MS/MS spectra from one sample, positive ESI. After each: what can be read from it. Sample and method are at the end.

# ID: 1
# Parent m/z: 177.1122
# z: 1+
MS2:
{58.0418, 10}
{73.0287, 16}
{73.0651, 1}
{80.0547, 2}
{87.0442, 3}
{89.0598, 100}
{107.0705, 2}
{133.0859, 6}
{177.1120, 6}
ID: The ion is C8H17O4+. Estimated probability 1.00. RT = 202 s.
Assigned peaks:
73.0287 C3H5O2+ (C5H12O2 lost)
89.0598 C4H9O2+ (C4H8O2 lost)
133.0859 C6H13O3+ (C2H4O lost)
177.1120 C8H17O4+ (precursor)

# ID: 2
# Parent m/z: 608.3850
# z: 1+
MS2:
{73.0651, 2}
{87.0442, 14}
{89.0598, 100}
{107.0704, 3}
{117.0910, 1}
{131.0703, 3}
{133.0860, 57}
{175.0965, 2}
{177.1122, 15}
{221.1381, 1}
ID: Level 3: C26H54O14 | [M+NH4]+ | HO-PEG13-OH or isomer | OCCOCCOCCOCCOCCOCCOCCOCCOCCOCCOCCOCCOCCO. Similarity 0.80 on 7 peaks. RT = 202 s.
Assigned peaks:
73.0651 C4H9O+
87.0442 C4H7O2+
89.0598 C4H9O2+
117.0910 C6H13O2+
133.0860 C6H13O3+
177.1122 C8H17O4+
221.1381 C10H21O5+

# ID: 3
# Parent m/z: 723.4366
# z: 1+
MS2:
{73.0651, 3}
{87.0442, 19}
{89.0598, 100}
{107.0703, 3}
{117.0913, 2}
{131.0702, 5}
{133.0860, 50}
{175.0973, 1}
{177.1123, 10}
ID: C32H66O17, seen as [M+H]+; assigned to HO-PEG16-OH, OCCOCCOCCOCCOCCOCCOCCOCCOCCOCCOCCOCCOCCOCCOCCOCCO. Class: Organooxygen compounds. Estimated probability 0.95. RT = 206 s.
Possible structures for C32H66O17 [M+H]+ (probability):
HO-PEG16-OH, OCCOCCOCCOCCOCCOCCOCCOCCOCCOCCOCCOCCOCCOCCOCCOCCO (0.95)
not listed (0.05)
Assigned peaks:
87.0442 C4H7O2+
89.0598 C4H9O2+ from *CCOCCO
131.0702 C6H11O3+
133.0860 C6H13O3+ from *CCOCCOCCO
177.1123 C8H17O4+ from *CCOCCOCCOCCO

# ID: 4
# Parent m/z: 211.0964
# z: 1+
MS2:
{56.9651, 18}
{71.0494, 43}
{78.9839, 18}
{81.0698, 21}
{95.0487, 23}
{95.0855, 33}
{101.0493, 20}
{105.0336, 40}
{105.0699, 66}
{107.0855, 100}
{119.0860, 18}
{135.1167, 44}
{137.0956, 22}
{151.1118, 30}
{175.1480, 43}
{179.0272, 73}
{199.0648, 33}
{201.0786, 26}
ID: The ion is C11H15O4+. Estimated probability 0.96. RT = 209 s.
Possible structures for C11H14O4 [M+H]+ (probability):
COC(=O)C1C2CC3C(OC(=O)C31)C2C (0.13)
COC(=O)C1C2CC3OC(=O)C1(C)C3C2 (0.12)
not listed (0.75)
Assigned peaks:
71.0494 C4H7O+ (C7H8O3 lost)
81.0698 C6H9+ (C5H6O4 lost)
95.0487 C6H7O+ (C5H8O3 lost)
95.0855 C7H11+ (C4H4O4 lost)
105.0336 C7H5O+ (C4H10O3 lost)
105.0699 C8H9+ (C3H6O4 lost)
107.0855 C8H11+ (C3H4O4 lost)
119.0860 C9H11+ (C2H4O4 lost)
137.0956 C9H13O+ (C2H2O3 lost)

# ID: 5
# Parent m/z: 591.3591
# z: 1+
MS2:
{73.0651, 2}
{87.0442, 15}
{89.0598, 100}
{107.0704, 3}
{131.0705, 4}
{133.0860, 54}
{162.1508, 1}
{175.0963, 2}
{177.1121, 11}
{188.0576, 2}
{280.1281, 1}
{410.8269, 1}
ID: [M+H]+ of HO-PEG13-OH (C26H54O14); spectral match. OCCOCCOCCOCCOCCOCCOCCOCCOCCOCCOCCOCCOCCO. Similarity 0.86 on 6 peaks. RT = 210 s.
Assigned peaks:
87.0442 C4H7O2+
89.0598 C4H9O2+ from *CCOCCO
131.0705 C6H11O3+
133.0860 C6H13O3+ from *CCOCCOCCO
175.0963 C8H15O4+
177.1121 C8H17O4+ from *CCOCCOCCOCCO

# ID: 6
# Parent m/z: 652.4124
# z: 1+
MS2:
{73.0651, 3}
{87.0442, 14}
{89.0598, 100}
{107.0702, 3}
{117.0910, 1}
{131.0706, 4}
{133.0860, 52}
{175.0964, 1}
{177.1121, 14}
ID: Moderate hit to HO-PEG14-OH, OCCOCCOCCOCCOCCOCCOCCOCCOCCOCCOCCOCCOCCOCCO; C28H58O15 as [M+NH4]+. The formula is firmer than the structure. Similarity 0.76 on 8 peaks. RT = 211 s.
Assigned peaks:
73.0651 C4H9O+
87.0442 C4H7O2+
89.0598 C4H9O2+
117.0910 C6H13O2+
131.0706 C6H11O3+
133.0860 C6H13O3+
175.0964 C8H15O4+
177.1121 C8H17O4+

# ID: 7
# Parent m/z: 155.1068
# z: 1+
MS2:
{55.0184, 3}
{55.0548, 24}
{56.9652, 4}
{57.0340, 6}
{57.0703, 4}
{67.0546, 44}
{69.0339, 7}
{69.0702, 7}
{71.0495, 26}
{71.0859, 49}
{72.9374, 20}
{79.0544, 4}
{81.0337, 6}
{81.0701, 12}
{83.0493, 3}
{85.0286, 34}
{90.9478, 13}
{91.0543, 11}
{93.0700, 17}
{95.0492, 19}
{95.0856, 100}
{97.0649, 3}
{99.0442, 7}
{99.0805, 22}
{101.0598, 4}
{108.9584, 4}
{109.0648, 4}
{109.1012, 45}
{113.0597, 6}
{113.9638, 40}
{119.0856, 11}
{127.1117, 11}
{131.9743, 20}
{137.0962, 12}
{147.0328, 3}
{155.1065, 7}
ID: The ion is C9H15O2+. Estimated probability 1.00. RT = 237 s.
Possible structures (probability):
5-pentyl-3H-furan-2-one, CCCCCC1=CCC(=O)O1 as [M+H]+ (0.10)
4-oxononanoic acid, CCCCCC(=O)CCC(=O)O as [M+H-H2O]+ (0.06)
not listed (0.84)
Assigned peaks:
55.0548 C4H7+ (C5H8O2 lost)
57.0340 C3H5O+ (C6H10O lost)
67.0546 C5H7+ (C4H8O2 lost)
69.0339 C4H5O+ (C5H10O lost)
69.0702 C5H9+ (C4H6O2 lost)
71.0495 C4H7O+ (C5H8O lost)
71.0859 C5H11+ (C4H4O2 lost)
81.0337 C5H5O+ (C4H10O lost)
81.0701 C6H9+ (C3H6O2 lost)
85.0286 C4H5O2+ (C5H10 lost)
91.0543 C7H7+ (C2H8O2 lost)
93.0700 C7H9+ (C2H6O2 lost)
95.0492 C6H7O+ (C3H8O lost)
95.0856 C7H11+ (C2H4O2 lost)
99.0442 C5H7O2+ (C4H8 lost)
99.0805 C6H11O+ (C3H4O lost)
109.0648 C7H9O+ (C2H6O lost)
109.1012 C8H13+ (CH2O2 lost)
113.0597 C6H9O2+ (C3H6 lost)
119.0856 C9H11+ (2 H2O lost)
127.1117 C8H15O+ (CO lost)
137.0962 C9H13O+ (H2O lost)
155.1065 C9H15O2+ (precursor)

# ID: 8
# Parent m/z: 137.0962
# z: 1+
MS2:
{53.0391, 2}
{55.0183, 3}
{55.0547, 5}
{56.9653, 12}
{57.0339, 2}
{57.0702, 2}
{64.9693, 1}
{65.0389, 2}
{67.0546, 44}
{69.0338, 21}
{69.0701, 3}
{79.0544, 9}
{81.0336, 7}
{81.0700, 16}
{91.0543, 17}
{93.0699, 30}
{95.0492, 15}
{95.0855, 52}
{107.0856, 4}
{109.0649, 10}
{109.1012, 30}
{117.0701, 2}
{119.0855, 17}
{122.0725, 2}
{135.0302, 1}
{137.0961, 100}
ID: The ion is C9H13O+. Estimated probability 1.00. RT = 239 s.
Assigned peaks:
55.0183 C3H3O+ (C6H10 lost)
55.0547 C4H7+ (C5H6O lost)
57.0339 C3H5O+ (C6H8 lost)
65.0389 C5H5+ (C4H8O lost)
67.0546 C5H7+ (C4H6O lost)
69.0338 C4H5O+ (C5H8 lost)
69.0701 C5H9+ (C4H4O lost)
79.0544 C6H7+ (C3H6O lost)
81.0336 C5H5O+ (C4H8 lost)
81.0700 C6H9+ (C3H4O lost)
91.0543 C7H7+ (C2H6O lost)
93.0699 C7H9+ (C2H4O lost)
95.0492 C6H7O+ (C3H6 lost)
95.0855 C7H11+ (C2H2O lost)
107.0856 C8H11+ (CH2O lost)
109.0649 C7H9O+ (C2H4 lost)
109.1012 C8H13+ (CO lost)
119.0855 C9H11+ (H2O lost)
137.0961 C9H13O+ (precursor)

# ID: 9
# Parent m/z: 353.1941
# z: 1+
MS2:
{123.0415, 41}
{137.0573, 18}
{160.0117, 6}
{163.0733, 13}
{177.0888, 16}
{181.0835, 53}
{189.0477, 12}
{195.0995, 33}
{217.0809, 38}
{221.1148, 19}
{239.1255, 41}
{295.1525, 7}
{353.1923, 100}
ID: Not annotated. RT = 240 s

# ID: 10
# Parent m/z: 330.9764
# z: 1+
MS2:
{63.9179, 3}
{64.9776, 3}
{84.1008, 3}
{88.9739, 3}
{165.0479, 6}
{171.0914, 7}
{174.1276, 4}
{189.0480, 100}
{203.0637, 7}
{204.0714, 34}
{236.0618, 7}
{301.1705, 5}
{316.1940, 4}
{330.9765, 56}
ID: No annotation. RT = 243 s

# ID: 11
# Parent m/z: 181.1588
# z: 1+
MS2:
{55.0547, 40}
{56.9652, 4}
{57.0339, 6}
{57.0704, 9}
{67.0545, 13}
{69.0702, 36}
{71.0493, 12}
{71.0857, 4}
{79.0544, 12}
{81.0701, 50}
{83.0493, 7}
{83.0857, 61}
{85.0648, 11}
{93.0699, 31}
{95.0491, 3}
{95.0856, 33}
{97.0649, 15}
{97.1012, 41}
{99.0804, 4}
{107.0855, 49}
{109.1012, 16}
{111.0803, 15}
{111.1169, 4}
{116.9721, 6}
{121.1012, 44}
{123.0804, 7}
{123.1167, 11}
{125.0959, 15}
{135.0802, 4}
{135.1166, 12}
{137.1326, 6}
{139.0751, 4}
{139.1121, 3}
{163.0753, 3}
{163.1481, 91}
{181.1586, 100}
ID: The ion is C12H21O+. Estimated probability 1.00. RT = 244 s.
Assigned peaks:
55.0547 C4H7+ (C8H14O lost)
57.0339 C3H5O+ (C9H16 lost)
57.0704 C4H9+ (C8H12O lost)
67.0545 C5H7+ (C7H14O lost)
69.0702 C5H9+ (C7H12O lost)
71.0493 C4H7O+ (C8H14 lost)
79.0544 C6H7+ (C6H14O lost)
81.0701 C6H9+ (C6H12O lost)
83.0493 C5H7O+ (C7H14 lost)
83.0857 C6H11+ (C6H10O lost)
85.0648 C5H9O+ (C7H12 lost)
93.0699 C7H9+ (C5H12O lost)
95.0856 C7H11+ (C5H10O lost)
97.0649 C6H9O+ (C6H12 lost)
97.1012 C7H13+ (C5H8O lost)
99.0804 C6H11O+ (C6H10 lost)
107.0855 C8H11+ (C4H10O lost)
109.1012 C8H13+ (C4H8O lost)
111.0803 C7H11O+ (C5H10 lost)
111.1169 C8H15+ (C4H6O lost)
121.1012 C9H13+ (C3H8O lost)
123.0804 C8H11O+ (C4H10 lost)
123.1167 C9H15+ (C3H6O lost)
125.0959 C8H13O+ (C4H8 lost)
135.1166 C10H15+ (C2H6O lost)
137.1326 C10H17+ (C2H4O lost)
163.1481 C12H19+ (H2O lost)
181.1586 C12H21O+ (precursor)

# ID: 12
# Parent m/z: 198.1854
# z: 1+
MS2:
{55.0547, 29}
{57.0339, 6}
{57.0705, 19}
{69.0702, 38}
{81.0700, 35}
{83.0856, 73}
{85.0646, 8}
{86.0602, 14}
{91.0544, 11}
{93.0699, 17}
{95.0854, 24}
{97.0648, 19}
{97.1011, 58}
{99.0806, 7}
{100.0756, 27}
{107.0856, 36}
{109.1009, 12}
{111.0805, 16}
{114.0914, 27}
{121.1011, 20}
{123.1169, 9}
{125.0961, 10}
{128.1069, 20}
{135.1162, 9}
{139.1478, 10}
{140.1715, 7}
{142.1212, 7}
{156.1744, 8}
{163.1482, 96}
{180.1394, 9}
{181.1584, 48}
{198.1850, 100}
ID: The ion is C12H24NO+. Class: Fatty Acyls. Estimated probability 1.00. RT = 245 s.
Possible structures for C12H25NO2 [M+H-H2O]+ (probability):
3-hydroxydodecanamide, CCCCCCCCCC(O)CC(N)=O (0.07)
CCCCCCC(O)CCCCC(N)=O (in silico) (0.03)
not listed (0.90)
Assigned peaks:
55.0547 C4H7+ (C8H17NO lost)
57.0339 C3H5O+ (C9H19N lost)
57.0705 C4H9+ (C8H15NO lost)
69.0702 C5H9+ (C7H15NO lost)
81.0700 C6H9+ (C6H15NO lost)
83.0856 C6H11+ (C6H13NO lost)
85.0646 C5H9O+ (C7H15N lost)
86.0602 C4H8NO+ (C8H16 lost)
91.0544 C7H7+ (C5H17NO lost)
93.0699 C7H9+ (C5H15NO lost)
95.0854 C7H11+ (C5H13NO lost)
97.0648 C6H9O+ (C6H15N lost)
97.1011 C7H13+ (C5H11NO lost)
99.0806 C6H11O+ (C6H13N lost)
100.0756 C5H10NO+ (C7H14 lost)
107.0856 C8H11+ (C4H13NO lost)
109.1009 C8H13+ (C4H11NO lost)
111.0805 C7H11O+ (C5H13N lost)
114.0914 C6H12NO+ (C6H12 lost)
121.1011 C9H13+ (C3H11NO lost)
123.1169 C9H15+ (C3H9NO lost)
125.0961 C8H13O+ (C4H11N lost)
128.1069 C7H14NO+ (C5H10 lost)
135.1162 C10H15+ (C2H9NO lost)
139.1478 C10H19+ (C2H5NO lost)
156.1744 C10H22N+ (C2H2O lost)
163.1482 C12H19+ (H2O + NH3 lost)
181.1584 C12H21O+ (NH3 lost)
198.1850 C12H24NO+ (precursor)

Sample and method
Source given for the study: environmental samples
Acquired on: Q Exactive
Method: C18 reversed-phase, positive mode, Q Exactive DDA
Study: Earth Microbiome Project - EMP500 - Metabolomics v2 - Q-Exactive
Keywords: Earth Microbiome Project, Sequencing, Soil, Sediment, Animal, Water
